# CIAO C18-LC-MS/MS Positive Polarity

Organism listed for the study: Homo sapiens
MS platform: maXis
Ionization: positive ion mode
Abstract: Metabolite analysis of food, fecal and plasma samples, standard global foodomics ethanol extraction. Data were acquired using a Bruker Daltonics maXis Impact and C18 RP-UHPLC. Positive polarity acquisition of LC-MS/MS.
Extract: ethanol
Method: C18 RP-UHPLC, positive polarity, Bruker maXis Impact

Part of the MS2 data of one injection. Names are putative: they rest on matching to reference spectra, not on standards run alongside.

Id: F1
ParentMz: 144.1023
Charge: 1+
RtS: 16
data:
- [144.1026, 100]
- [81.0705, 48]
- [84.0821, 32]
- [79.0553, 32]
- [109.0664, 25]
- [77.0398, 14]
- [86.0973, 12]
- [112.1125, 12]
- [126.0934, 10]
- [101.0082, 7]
Composition C7H14NO2+; not identified further.
Fragment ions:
- 144.1026 = C7H14NO2+ precursor
- 109.0664 = C7H9O+
- 86.0973 = C5H12N+
- 84.0821 = C5H10N+
- 81.0705 = C6H9+
- 79.0553 = C6H7+
- 77.0398 = C6H5+

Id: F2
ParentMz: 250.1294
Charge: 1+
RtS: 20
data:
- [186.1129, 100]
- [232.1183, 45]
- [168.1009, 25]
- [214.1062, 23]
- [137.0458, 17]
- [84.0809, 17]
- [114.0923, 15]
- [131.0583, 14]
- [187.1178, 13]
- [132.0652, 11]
Likely formula C10H19NO6 ([M+H]+, ion C10H20NO6+).
Fragment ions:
- 232.1183 = C10H18NO5+
- 186.1129 = C9H16NO3+
- 132.0652 = C5H10NO3+
- 114.0923 = C6H12NO+
- 84.0809 = C5H10N+
Possible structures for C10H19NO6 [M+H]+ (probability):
- 0.10 CC(C)C(NCC(=O)C(O)C(O)CO)C(=O)O
- 0.06 CC(C)C(NCC1(O)OCC(O)C1O)C(=O)O (in silico)
- 0.03 CC(C)C(NC(C=O)C(O)C(O)CO)C(=O)O (in silico)
- 0.81 something else

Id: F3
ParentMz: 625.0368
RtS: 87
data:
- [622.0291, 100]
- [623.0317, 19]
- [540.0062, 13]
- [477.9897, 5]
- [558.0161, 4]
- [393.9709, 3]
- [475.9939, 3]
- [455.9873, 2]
Not annotated.

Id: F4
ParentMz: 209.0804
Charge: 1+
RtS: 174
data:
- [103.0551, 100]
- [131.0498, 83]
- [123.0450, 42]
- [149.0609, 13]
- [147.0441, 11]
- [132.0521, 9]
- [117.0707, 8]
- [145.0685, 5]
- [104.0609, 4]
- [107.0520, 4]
Composition C11H13O4+; not identified further.
Fragment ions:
- 149.0609 = C9H9O2+
- 147.0441 = C9H7O2+
- 131.0498 = C9H7O+
- 117.0707 = C9H9+
- 103.0551 = C8H7+
Possible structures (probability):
- 0.17 5-(3,4-Dihydroxybenzyl)-4,5-dihydrofuran-2(3H)-one, O=C1CCC(Cc2ccc(O)c(O)c2)O1 as [M+H]+
- 0.05 4-Hydroxy-(3',4'-dihydroxyphenyl)-valeric acid, O=C(O)CCC(O)Cc1ccc(O)c(O)c1 as [M+H-H2O]+
- 0.03 5-[(2,3-dihydroxyphenyl)methyl]oxolan-2-one, O=C1CCC(Cc2cccc(O)c2O)O1 as [M+H]+
- 0.75 something else

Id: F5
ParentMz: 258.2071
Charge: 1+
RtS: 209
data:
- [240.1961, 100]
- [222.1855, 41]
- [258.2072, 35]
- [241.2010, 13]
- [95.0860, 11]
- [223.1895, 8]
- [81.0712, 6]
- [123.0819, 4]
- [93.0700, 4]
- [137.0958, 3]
Likely formula C14H27NO3 ([M+H]+, ion C14H28NO3+).
Fragment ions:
- 258.2072 = C14H28NO3+ precursor
- 240.1961 = C14H26NO2+
- 222.1855 = C14H24NO+
- 95.0860 = C7H11+
- 81.0712 = C6H9+
Possible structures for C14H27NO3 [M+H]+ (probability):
- 0.21 CC1NC(CCCCCCCC(=O)O)CCC1O
- 0.79 something else

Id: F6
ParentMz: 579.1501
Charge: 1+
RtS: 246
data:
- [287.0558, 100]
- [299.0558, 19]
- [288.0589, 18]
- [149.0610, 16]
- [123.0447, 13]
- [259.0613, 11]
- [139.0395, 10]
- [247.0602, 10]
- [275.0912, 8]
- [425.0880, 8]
Likely formula C30H26O12 ([M+H]+, ion C30H27O12+).
Fragment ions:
- 425.0880 = C22H17O9+
- 299.0558 = C16H11O6+
- 287.0558 = C15H11O6+
- 275.0912 = C15H15O5+
- 259.0613 = C14H11O5+
- 247.0602 = C13H11O5+
- 149.0610 = C9H9O2+
- 139.0395 = C7H7O3+

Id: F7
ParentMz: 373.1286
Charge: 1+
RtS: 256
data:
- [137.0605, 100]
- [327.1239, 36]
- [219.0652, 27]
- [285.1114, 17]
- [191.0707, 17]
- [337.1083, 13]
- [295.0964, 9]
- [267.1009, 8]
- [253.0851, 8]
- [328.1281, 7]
Likely formula C20H20O7 ([M+H]+, ion C20H21O7+).
Fragment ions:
- 337.1083 = C20H17O5+
- 327.1239 = C19H19O5+
- 295.0964 = C18H15O4+
- 285.1114 = C17H17O4+
- 267.1009 = C17H15O3+
- 219.0652 = C12H11O4+
- 191.0707 = C11H11O3+

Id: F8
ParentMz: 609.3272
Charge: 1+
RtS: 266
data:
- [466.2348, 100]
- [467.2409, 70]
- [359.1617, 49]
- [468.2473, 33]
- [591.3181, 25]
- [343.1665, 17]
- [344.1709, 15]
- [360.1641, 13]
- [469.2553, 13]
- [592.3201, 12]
Likely formula C33H44N4O7 ([M+H]+, ion C33H45N4O7+).
Fragment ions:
- 591.3181 = C33H43N4O6+
- 467.2409 = C26H33N3O5+•
- 466.2348 = C26H32N3O5+
- 359.1617 = C19H23N2O5+
- 344.1709 = C16H26NO7+
- 343.1665 = C19H23N2O4+

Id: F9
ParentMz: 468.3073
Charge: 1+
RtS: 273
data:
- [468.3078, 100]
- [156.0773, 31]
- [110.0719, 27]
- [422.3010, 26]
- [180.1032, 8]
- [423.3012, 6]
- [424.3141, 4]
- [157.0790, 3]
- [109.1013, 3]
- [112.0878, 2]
Likely formula C24H41N3O6 ([M+H]+, ion C24H42N3O6+).
Fragment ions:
- 468.3078 = C24H42N3O6+ precursor
- 422.3010 = C23H40N3O4+
- 180.1032 = C10H14NO2+
- 156.0773 = C6H10N3O2+
- 112.0878 = C5H10N3+
- 110.0719 = C5H8N3+
- 109.1013 = C8H13+

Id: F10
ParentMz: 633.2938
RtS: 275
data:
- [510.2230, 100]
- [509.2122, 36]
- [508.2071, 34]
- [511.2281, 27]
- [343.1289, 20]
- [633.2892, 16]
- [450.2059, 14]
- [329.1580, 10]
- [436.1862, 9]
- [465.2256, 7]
Not annotated.

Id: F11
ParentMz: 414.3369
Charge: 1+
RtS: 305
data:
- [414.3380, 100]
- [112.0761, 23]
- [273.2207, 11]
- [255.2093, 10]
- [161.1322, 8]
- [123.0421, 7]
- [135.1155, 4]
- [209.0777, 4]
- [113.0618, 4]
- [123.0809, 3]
Composition C27H44NO2+; not identified further.
Fragment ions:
- 414.3380 = C27H44NO2+ precursor
- 273.2207 = C19H29O+
- 161.1322 = C12H17+
- 112.0761 = C6H10NO+
Possible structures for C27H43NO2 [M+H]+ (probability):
- 0.27 Rubijervine, CC1CCC2C(C)C3C(CC4C5CC=C6CC(O)CCC6(C)C5CC(O)C43C)N2C1
- 0.07 CC(CN1CCCC(=O)C1)C1CCC2C3CC=C4CC(O)CCC4(C)C3CCC12C
- 0.06 Solasodine, CC1CCC2(NC1)OC1CC3C4CC=C5CC(O)CCC5(C)C4CCC3(C)C1C2C
- 0.06 CC(CN1CCC(=O)CC1)C1CCC2C3CC=C4CC(O)CCC4(C)C3CCC12C
- 0.05 CC(CC1CCN(C)C1=O)C1CCC2C3CC=C4CC(O)CCC4(C)C3CCC12C
- 0.49 something else

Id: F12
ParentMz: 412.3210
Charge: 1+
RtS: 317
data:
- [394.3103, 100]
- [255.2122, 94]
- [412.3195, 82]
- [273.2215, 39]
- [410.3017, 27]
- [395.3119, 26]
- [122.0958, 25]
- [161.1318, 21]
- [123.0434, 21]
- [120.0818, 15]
Composition C27H42NO2+; not identified further.
Fragment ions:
- 412.3195 = C27H42NO2+ precursor
- 394.3103 = C27H40NO+
- 273.2215 = C19H29O+
- 255.2122 = C19H27+
- 120.0818 = C8H10N+

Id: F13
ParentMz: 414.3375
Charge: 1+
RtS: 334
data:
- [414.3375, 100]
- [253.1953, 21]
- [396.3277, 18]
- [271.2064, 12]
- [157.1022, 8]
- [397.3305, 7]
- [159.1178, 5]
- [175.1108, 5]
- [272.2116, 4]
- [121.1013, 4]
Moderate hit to Solasodine, CC1CCC2(NC1)OC1CC3C4CC=C5CC(O)CCC5(C)C4CCC3(C)C1C2C; C27H43NO2 as [M+H]+. The formula is firmer than the structure.
Fragment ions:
- 414.3375 = C27H44NO2+ precursor
- 396.3277 = C27H42NO+
- 271.2064 = C19H27O+
- 253.1953 = C19H25+
- 159.1178 = C12H15+
- 157.1022 = C12H13+

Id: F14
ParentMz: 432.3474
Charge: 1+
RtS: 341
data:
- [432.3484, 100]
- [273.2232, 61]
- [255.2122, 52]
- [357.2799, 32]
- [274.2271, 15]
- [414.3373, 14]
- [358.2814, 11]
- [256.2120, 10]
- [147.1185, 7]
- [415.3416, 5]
Likely formula C27H45NO3 ([M+H]+, ion C27H46NO3+).
Fragment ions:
- 432.3484 = C27H46NO3+ precursor
- 414.3373 = C27H44NO2+
- 357.2799 = C24H37O2+
- 273.2232 = C19H29O+
- 255.2122 = C19H27+
- 147.1185 = C11H15+

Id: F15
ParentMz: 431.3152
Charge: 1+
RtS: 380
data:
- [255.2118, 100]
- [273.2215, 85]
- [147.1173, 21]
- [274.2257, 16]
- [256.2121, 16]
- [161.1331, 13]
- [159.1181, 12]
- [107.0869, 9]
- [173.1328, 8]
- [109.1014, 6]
Likely formula C27H42O4 ([M+H]+, ion C27H43O4+).
Fragment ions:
- 273.2215 = C19H29O+
- 255.2118 = C19H27+
- 173.1328 = C13H17+
- 161.1331 = C12H17+
- 159.1181 = C12H15+
- 147.1173 = C11H15+
- 109.1014 = C8H13+
- 107.0869 = C8H11+

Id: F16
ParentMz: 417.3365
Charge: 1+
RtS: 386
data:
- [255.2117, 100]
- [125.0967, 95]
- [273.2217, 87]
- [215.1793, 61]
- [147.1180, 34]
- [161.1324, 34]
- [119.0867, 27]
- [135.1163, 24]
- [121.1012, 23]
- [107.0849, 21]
Composition C27H45O3+; not identified further.
Fragment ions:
- 273.2217 = C19H29O+
- 255.2117 = C19H27+
- 215.1793 = C16H23+
- 161.1324 = C12H17+
- 147.1180 = C11H15+
- 135.1163 = C10H15+
- 125.0967 = C8H13O+
- 119.0867 = C9H11+
- 107.0849 = C8H11+

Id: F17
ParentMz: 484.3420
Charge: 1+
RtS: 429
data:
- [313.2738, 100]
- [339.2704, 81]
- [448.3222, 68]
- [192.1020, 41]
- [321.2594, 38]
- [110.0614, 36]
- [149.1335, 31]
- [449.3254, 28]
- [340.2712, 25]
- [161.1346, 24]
Likely formula C30H45NO4 ([M+H]+, ion C30H46NO4+). Class: Steroids and steroid derivatives.
Fragment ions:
- 448.3222 = C30H42NO2+
- 339.2704 = C24H35O+
- 321.2594 = C24H33+
- 313.2738 = C19H37O3+
- 192.1020 = C11H14NO2+
- 149.1335 = C11H17+
- 110.0614 = C6H8NO+
Possible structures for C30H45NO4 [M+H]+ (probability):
- 0.17 CC(CCC(=O)Nc1ccccc1O)C1CCC2C3CCC4CC(O)CCC4(C)C3CC(O)C12C (in silico)
- 0.03 CC(CCC(=O)Nc1ccc(O)cc1)C1CCC2C3CCC4CC(O)CCC4(C)C3CC(O)C12C (in silico)
- 0.80 something else

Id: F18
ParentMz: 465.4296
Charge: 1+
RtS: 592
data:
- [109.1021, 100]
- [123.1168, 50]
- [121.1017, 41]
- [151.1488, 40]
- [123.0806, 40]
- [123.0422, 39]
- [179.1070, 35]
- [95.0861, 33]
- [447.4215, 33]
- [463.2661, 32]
Ion formula probably C30H57O3+.
Fragment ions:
- 447.4215 = C30H55O2+
- 179.1070 = C11H15O2+
- 151.1488 = C11H19+
- 123.1168 = C9H15+
- 109.1021 = C8H13+
- 95.0861 = C7H11+

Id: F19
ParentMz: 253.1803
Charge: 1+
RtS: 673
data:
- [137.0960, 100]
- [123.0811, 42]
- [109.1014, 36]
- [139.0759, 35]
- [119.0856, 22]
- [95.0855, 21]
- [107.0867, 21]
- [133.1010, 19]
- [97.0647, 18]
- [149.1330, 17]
Likely formula C15H24O3 ([M+H]+, ion C15H25O3+).
Fragment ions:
- 149.1330 = C11H17+
- 139.0759 = C8H11O2+
- 133.1010 = C10H13+
- 119.0856 = C9H11+
- 109.1014 = C8H13+
- 107.0867 = C8H11+
- 97.0647 = C6H9O+
- 95.0855 = C7H11+
